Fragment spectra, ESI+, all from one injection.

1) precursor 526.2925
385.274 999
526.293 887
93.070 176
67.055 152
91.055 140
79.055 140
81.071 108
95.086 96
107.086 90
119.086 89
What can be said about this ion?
lysophosphatidylethanolamine; LPE 22:6; C27H44NO7P; [M+H]+. Double-bond position and branching are not determined. Retention 10.4 min.
Peak formulas, by exact mass: 526.293 = C27H45NO7P+ precursor | 119.086 = C9H11+ | 107.086 = C8H11+ | 95.086 = C7H11+ | 93.070 = C7H9+ | 91.055 = C7H7+ | 81.071 = C6H9+ | 79.055 = C6H7+ | 67.055 = C5H7+

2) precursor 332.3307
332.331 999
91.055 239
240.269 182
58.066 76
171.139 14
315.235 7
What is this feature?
[M]+ of C23H42N: Benzyl-dimethyl-tetradecylammonium, CCCCCCCCCCCCCC[N+](C)(C)Cc1ccccc1, or an isomer much like it. Class: Benzene and substituted derivatives. Retention 10.4 min.
Ranked candidates for C23H42N [M]+: Benzyl-dimethyl-tetradecylammonium, CCCCCCCCCCCCCC[N+](C)(C)Cc1ccccc1 (96%) | something else (4%)
Peak formulas, by exact mass: 332.331 = C23H42N+ precursor | 240.269 = C16H34N+ | 91.055 = C7H7+ | 58.066 = C3H8N+

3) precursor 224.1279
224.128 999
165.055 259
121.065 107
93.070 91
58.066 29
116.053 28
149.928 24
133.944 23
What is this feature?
The ion is C12H18NO3+. Retention 10.5 min.
Peak formulas, by exact mass: 224.128 = C12H18NO3+ precursor | 165.055 = C9H9O3+ | 121.065 = C8H9O+ | 93.070 = C7H9+ | 58.066 = C3H8N+

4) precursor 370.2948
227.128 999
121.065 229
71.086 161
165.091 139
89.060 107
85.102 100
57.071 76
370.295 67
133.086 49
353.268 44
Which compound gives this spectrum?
Ion C21H40NO4+, likely [M+NH4]+ of C21H36O4; structure open. Class: Phenol ethers. Retention 10.5 min.
Ranked candidates for C21H36O4 [M+NH4]+: CCCCCCC(C)(C)c1ccc(OCCOCCOCCO)cc1 (30%) | something else (70%)
Peak formulas, by exact mass: 370.295 = C21H40NO4+ precursor | 227.128 = C12H19O4+ | 165.091 = C10H13O2+ | 121.065 = C8H9O+ | 85.102 = C6H13+ | 71.086 = C5H11+ | 57.071 = C4H9+

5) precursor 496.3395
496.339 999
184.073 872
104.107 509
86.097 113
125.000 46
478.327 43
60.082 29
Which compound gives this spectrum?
Lipid: LPC 16:0 (C24H50NO7P, [M+H]+). The spectrum gives chain length, not branching or attachment site. Retention 10.5 min.
Peak formulas, by exact mass: 496.339 = C24H51NO7P+ precursor | 125.000 = C2H6O4P+ | 104.107 = C5H14NO+ | 86.097 = C5H12N+

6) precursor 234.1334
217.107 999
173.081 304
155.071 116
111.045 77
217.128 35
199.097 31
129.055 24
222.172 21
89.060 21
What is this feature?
The ion is C10H20NO5+. Retention 10.5 min.
Peak formulas, by exact mass: 217.107 = C10H17O5+ | 173.081 = C8H13O4+ | 155.071 = C8H11O3+ | 111.045 = C6H7O2+

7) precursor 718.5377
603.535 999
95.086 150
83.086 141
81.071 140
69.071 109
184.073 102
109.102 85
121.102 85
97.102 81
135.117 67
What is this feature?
The ion is C39H77NO8P+. Class: Glycerophospholipids. Retention 10.5 min.
Peak formulas, by exact mass: 135.117 = C10H15+ | 121.102 = C9H13+ | 109.102 = C8H13+ | 97.102 = C7H13+ | 95.086 = C7H11+ | 83.086 = C6H11+ | 81.071 = C6H9+ | 69.071 = C5H9+

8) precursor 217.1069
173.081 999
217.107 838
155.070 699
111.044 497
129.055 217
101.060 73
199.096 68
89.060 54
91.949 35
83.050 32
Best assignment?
The ion is C10H17O5+. Retention 10.5 min.
Peak formulas, by exact mass: 217.107 = C10H17O5+ precursor | 173.081 = C8H13O4+ | 155.070 = C8H11O3+ | 129.055 = C6H9O3+ | 111.044 = C6H7O2+ | 101.060 = C5H9O2+ | 89.060 = C4H9O2+

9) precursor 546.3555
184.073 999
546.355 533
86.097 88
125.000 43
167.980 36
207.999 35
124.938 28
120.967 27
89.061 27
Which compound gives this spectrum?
The ion is C28H53NO7P+. Class: Glycerophospholipids. Retention 10.5 min.
Peak formulas, by exact mass: 546.355 = C28H53NO7P+ precursor | 125.000 = C2H6O4P+ | 86.097 = C5H12N+

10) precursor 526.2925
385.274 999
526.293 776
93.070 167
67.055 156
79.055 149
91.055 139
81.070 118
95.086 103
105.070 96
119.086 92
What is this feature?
[M+H]+ of LPE 22:6, C27H44NO7P (rule-based lipid annotation). Double-bond position and branching are not determined. Retention 10.6 min.
Peak formulas, by exact mass: 526.293 = C27H45NO7P+ precursor | 119.086 = C9H11+ | 105.070 = C8H9+ | 95.086 = C7H11+ | 93.070 = C7H9+ | 91.055 = C7H7+ | 81.070 = C6H9+ | 79.055 = C6H7+ | 67.055 = C5H7+

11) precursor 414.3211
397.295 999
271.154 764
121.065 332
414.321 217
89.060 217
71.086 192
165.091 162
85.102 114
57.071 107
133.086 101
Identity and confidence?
The ion is C23H44NO5+. Retention 10.6 min.
Peak formulas, by exact mass: 414.321 = C23H44NO5+ precursor | 397.295 = C23H41O5+ | 271.154 = C14H23O5+ | 165.091 = C10H13O2+ | 121.065 = C8H9O+ | 85.102 = C6H13+ | 71.086 = C5H11+ | 57.071 = C4H9+

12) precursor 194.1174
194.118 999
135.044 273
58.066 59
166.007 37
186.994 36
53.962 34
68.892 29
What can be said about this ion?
Ion C11H16NO2+, likely [M+H]+ of C11H15NO2; structure open. Retention 10.6 min.
Ranked candidates for C11H15NO2 [M+H]+: 1,3-Benzodioxolylbutanamine, CCC(N)Cc1ccc2c(c1)OCO2 (11%) | CNC(C)Cc1cccc(C(=O)O)c1 (in silico) (5%) | something else (84%)
Peak formulas, by exact mass: 194.118 = C11H16NO2+ precursor | 135.044 = C8H7O2+ | 58.066 = C3H8N+

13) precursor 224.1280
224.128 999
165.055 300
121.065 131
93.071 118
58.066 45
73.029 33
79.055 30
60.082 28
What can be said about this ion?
The ion is C12H18NO3+. Retention 10.6 min.
Peak formulas, by exact mass: 224.128 = C12H18NO3+ precursor | 165.055 = C9H9O3+ | 121.065 = C8H9O+ | 93.071 = C7H9+ | 79.055 = C6H7+ | 73.029 = C3H5O2+ | 60.082 = C3H10N+ | 58.066 = C3H8N+

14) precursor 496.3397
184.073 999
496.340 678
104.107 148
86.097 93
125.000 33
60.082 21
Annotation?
Fragments are those of a lysophosphatidylcholine. Mass fits LPC 16:0, C24H50NO7P, as [M+H]+. Retention 10.7 min.
Peak formulas, by exact mass: 496.340 = C24H51NO7P+ precursor | 104.107 = C5H14NO+ | 86.097 = C5H12N+

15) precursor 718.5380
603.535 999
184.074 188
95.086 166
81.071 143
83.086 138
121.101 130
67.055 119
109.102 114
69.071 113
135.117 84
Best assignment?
The ion is C39H77NO8P+. Class: Glycerophospholipids. Retention 10.7 min.
Peak formulas, by exact mass: 135.117 = C10H15+ | 121.101 = C9H13+ | 109.102 = C8H13+ | 95.086 = C7H11+ | 83.086 = C6H11+ | 81.071 = C6H9+ | 69.071 = C5H9+ | 67.055 = C5H7+

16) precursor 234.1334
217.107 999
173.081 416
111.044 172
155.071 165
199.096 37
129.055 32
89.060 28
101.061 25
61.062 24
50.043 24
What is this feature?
The ion is C10H20NO5+. Retention 10.7 min.
Peak formulas, by exact mass: 217.107 = C10H17O5+ | 173.081 = C8H13O4+ | 155.071 = C8H11O3+ | 111.044 = C6H7O2+

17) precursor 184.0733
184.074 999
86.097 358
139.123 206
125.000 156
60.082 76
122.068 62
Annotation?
The ion is C5H15NO4P+. Class: Organic phosphoric acids and derivatives. Possibly formed in the source. Retention 10.7 min.
Peak formulas, by exact mass: 125.000 = C2H6O4P+ | 86.097 = C5H12N+ | 60.082 = C3H10N+

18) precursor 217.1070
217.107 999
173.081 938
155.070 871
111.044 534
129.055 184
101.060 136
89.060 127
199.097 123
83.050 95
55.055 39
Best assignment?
The ion is C10H17O5+. Retention 10.7 min.
Peak formulas, by exact mass: 217.107 = C10H17O5+ precursor | 199.097 = C10H15O4+ | 173.081 = C8H13O4+ | 155.070 = C8H11O3+ | 129.055 = C6H9O3+ | 111.044 = C6H7O2+ | 101.060 = C5H9O2+ | 89.060 = C4H9O2+ | 83.050 = C5H7O+ | 55.055 = C4H7+

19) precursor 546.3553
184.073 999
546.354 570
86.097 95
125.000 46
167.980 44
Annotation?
No annotation. Retention 10.7 min.

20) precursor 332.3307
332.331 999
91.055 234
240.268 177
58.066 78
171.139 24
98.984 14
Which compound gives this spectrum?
[M]+ of C23H42N: Benzyl-dimethyl-tetradecylammonium, CCCCCCCCCCCCCC[N+](C)(C)Cc1ccccc1, or an isomer much like it. Class: Benzene and substituted derivatives. Retention 10.7 min.
Ranked candidates for C23H42N [M]+: Benzyl-dimethyl-tetradecylammonium, CCCCCCCCCCCCCC[N+](C)(C)Cc1ccccc1 (96%) | something else (4%)
Peak formulas, by exact mass: 332.331 = C23H42N+ precursor | 91.055 = C7H7+ | 58.066 = C3H8N+

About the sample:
Sample origin: Mus musculus
Mass spectrometer: Q Exactive
Study design: LC-MS/MS data from mouse whole brain lipid extracts and lipid standard mixes were acquired to support FDR-controlled metabolite annotation for imaging mass spectrometry. The runs differ mainly in collision energy and sample type (brain extract vs standard mix).
Extract: chloroform lipid extract, 3x diluted
Material: whole brain
Method: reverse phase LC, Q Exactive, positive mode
Genotype: wild type
Dataset: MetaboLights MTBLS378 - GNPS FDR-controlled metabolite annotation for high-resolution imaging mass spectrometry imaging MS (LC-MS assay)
